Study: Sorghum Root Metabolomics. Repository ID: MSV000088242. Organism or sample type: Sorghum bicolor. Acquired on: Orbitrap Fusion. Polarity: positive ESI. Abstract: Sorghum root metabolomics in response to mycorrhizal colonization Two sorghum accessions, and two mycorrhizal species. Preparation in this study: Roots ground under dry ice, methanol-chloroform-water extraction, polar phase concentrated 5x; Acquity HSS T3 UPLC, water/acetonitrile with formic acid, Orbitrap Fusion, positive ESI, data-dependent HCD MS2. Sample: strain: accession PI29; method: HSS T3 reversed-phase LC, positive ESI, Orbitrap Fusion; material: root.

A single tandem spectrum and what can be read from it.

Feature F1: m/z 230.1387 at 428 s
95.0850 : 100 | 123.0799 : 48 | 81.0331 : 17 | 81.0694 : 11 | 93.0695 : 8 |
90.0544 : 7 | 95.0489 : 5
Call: The ion is C11H20NO4+.
Peak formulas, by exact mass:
- 81.0331 C5H5O+ (loss of C6H15NO3)
- 81.0694 C6H9+ (loss of C5H11NO4)
- 90.0544 C3H8NO2+ (loss of C8H12O2)
- 93.0695 C7H9+ (loss of C4H11NO4)
- 95.0489 C6H7O+ (loss of C5H13NO3)
- 95.0850 C7H11+ (loss of C4H9NO4)
- 123.0799 C8H11O+ (loss of C3H9NO3)
